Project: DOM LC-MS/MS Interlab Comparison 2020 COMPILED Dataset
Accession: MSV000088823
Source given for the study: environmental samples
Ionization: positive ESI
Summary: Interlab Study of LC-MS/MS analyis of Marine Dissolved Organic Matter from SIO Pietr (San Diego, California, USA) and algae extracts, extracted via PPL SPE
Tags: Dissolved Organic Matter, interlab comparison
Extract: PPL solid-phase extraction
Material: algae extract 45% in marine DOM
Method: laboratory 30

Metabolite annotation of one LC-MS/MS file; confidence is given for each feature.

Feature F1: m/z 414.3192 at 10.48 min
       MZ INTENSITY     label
  57.0700       257   C4H9+
  69.0696       152   C5H9+
  71.0852       488  C5H11+
  81.0695       185   C6H9+
  83.0850       156  C6H11+
  85.1007       255  C6H13+
  89.0592       662
  93.0694       116   C7H9+
  95.0851       240  C7H11+
 107.0852       121  C8H11+
 109.1005       200  C8H13+
 121.0641       749  C8H9O+
 121.1003       126  C9H13+
 133.0853       223
 135.1161       130 C10H15+
 137.0453       143
 165.0902       497 C10H13O2+
 209.1159       122 C12H17O3+
 271.1527       999 C14H23O5+ (C9H21N lost)
 319.2605       125 C21H35O2+ (C2H9NO3 lost)
 347.2561       327 C22H35O3+ (CH9NO2 lost)
 397.2919       209 C23H41O5+ (NH3 lost)
What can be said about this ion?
The ion is C23H44NO5+.

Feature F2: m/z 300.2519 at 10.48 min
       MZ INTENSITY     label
  57.0698        66   C4H9+
  67.0540       109   C5H7+
  69.0696        76   C5H9+
  81.0694       180   C6H9+
  83.0851        95  C6H11+
  85.1007       152  C6H13+
  95.0850       261  C7H11+
  97.1006       147  C7H13+
 107.0849        94 C8H11+ (C9H23NO3 lost)
 109.1007       279 C8H13+ (C9H21NO3 lost)
 113.0954       260 C7H13O+ (C10H21NO2 lost)
 121.1005       143 C9H13+ (C8H21NO3 lost)
 123.1162        95 C9H15+ (C8H19NO3 lost)
 125.0954       374 C8H13O+ (C9H21NO2 lost)
 135.1161        92 C10H15+ (C7H19NO3 lost)
 155.1061        86 C9H15O2+ (C8H19NO lost)
 203.1271        72
 205.1941        86 C15H25+ (C2H9NO3 lost)
 215.1782        81 C16H23+ (CH11NO3 lost)
 233.1888       188 C16H25O+ (CH9NO2 lost)
 251.1991       999 C16H27O2+ (CH7NO lost)
 283.2254       201 C17H31O3+ (NH3 lost)
Best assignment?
The ion is C17H34NO3+.

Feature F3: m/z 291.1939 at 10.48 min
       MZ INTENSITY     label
  67.0540       287   C5H7+
  71.0852       136  C5H11+
  79.0538       172   C6H7+
  81.0694       187   C6H9+
  93.0694       278 C7H9+ (C11H18O3 lost)
  95.0850       162 C7H11+ (C11H16O3 lost)
  99.0798       126 C6H11O+ (C12H16O2 lost)
 107.0849       354 C8H11+ (C10H16O3 lost)
 109.1006       242 C8H13+ (C10H14O3 lost)
 121.1004       164 C9H13+ (C9H14O3 lost)
 125.0954       130 C8H13O+ (C10H14O2 lost)
 135.0797       142 C9H11O+ (C9H16O2 lost)
 135.1162       107 C10H15+ (C8H12O3 lost)
 151.1109       158 C10H15O+ (C8H12O2 lost)
 165.0901       999 C10H13O2+ (C8H14O lost)
 171.1006       204 C9H15O3+ (C9H12 lost)
 179.1057       161 C11H15O2+ (C7H12O lost)
 193.1212       147 C12H17O2+ (C6H10O lost)
 245.1886       282 C17H25O+ (CH2O2 lost)
 263.1992       155 C17H27O2+ (CO lost)
 273.1835       120 C18H25O2+ (H2O lost)
 291.1941       732 C18H27O3+ (precursor)
Annotation?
The ion is C18H27O3+.

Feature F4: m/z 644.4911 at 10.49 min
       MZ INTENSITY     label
  87.0435        66 C4H7O2+
  89.0592       999 C4H9O2+
 131.0697        36 C6H11O3+
 133.0852       666 C6H13O3+
 177.1112       219 C8H17O4+
 221.1368        41 C10H21O5+
 459.2775       187 C20H43O11+ (C12H27N lost)
Identity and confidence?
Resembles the [M+NH4]+ spectrum of Polidocanol (CCCCCCCCCCCCOCCOCCOCCOCCOCCOCCOCCOCCOCCO, m/z 600.4681); the precursor differs by +C2H4O. Formula C32H66O11, [M+NH4]+. The scaffold is a hypothesis.

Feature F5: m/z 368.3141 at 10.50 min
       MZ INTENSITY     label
  57.0699       719   C4H9+
  67.0540       314   C5H7+
  69.0696       276   C5H9+
  79.0537       161   C6H7+
  81.0695       638   C6H9+
  83.0851       341  C6H11+
  93.0695       303   C7H9+
  95.0850       652  C7H11+
  97.1007       227  C7H13+
 107.0849       333  C8H11+
 109.1006       409  C8H13+
 121.1006       349  C9H13+
 123.1162       160  C9H15+
 127.1112       384 C8H15O+
 135.1161       214 C10H15+
 163.1469       191 C12H19+
 180.1737       206 C12H22N+ (C10H20O3 lost)
 207.1732       187 C14H23O+ (C8H19NO2 lost)
 225.1838       235 C14H25O2+ (C8H17NO lost)
 226.1789       614 C13H24NO2+ (C9H18O lost)
 333.2769       999 C22H37O2+ (H2O + NH3 lost)
 350.3068       173
What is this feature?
Ion C22H42NO3+, likely [M+H]+ of C22H41NO3; structure open.

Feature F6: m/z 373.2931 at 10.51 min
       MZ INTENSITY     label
  55.0543       109   C4H7+
  73.0644        57  C4H9O+
  81.0695        50   C6H9+
  83.0487       134  C5H7O+
  83.0850        46  C6H11+
  95.0850        41  C7H11+
  97.0643        88  C6H9O+
  97.1007        41  C7H13+
 101.0592       204 C5H9O2+
 107.0850        42  C8H11+
 111.0434       999 C6H7O2+
 115.0747       420 C6H11O2+
 121.1005        51  C9H13+
 129.0539       282 C6H9O3+
 143.0695       495 C7H11O3+
 147.0644        43 C6H11O4+
 161.0799       170 C7H13O4+
 163.1472       141 C12H19+
 181.1576       120 C12H21O+ (C9H20O4 lost)
 213.1836        64 C13H25O2+ (C8H16O3 lost)
 291.2297        37
 309.2036        32
Best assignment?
Ion C21H41O5+, likely [M+H]+ of C21H40O5; structure open.

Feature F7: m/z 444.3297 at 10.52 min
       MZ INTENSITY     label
  57.0699       241   C4H9+
  69.0695       153   C5H9+
  71.0852       230  C5H11+
  81.0695       183   C6H9+
  83.0851       149  C6H11+
  85.1007       162  C6H13+
  89.0592       985
  95.0850       237  C7H11+
 107.0849       168  C8H11+
 109.1006       202  C8H13+
 121.1004       159  C9H13+
 133.0851       284
 135.1161       158 C10H15+
 151.0957       719 C6H15O4+
 317.2458       363 C21H33O2+ (C3H13NO4 lost)
 327.2296       153 C22H31O2+ (C2H15NO4 lost)
 335.2564       256 C21H35O3+ (C3H11NO3 lost)
 345.2407       978 C22H33O3+ (C2H13NO3 lost)
 347.3136       729 C20H43O4+ (C4H3NO2 lost)
 363.2509       999 C22H35O4+ (C2H11NO2 lost)
 377.2658       496 C23H37O4+ (CH9NO2 lost)
 395.2762       143 C23H39O5+ (CH7NO lost)
What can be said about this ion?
Ion C24H46NO6+, likely [M+NH4]+ of C24H42O6; structure open.

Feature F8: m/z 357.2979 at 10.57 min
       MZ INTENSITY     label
  55.0543       228   C4H7+
  57.0699       268   C4H9+
  67.0540       366   C5H7+
  69.0696       609   C5H9+
  71.0851       223  C5H11+
  79.0537       182   C6H7+
  81.0694       714   C6H9+
  83.0851       590  C6H11+
  93.0694       274   C7H9+
  95.0850       850  C7H11+
  97.0643       247  C6H9O+
  97.1006       502  C7H13+
 107.0849       414  C8H11+
 109.1006       576  C8H13+
 111.1161       254  C8H15+
 121.1005       999  C9H13+
 123.1161       291  C9H15+
 135.1161       802 C10H15+
 149.1318       401 C11H17+
 247.2406       812 C18H31+ (C3H10O4 lost)
 265.2511       841 C18H33O+ (C3H8O3 lost)
 339.2872       643 C21H39O3+ (H2O lost)
Annotation?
Lipid MG 18:1 (C21H40O4, [M+H]+), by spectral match. Class: monoacylglycerol.
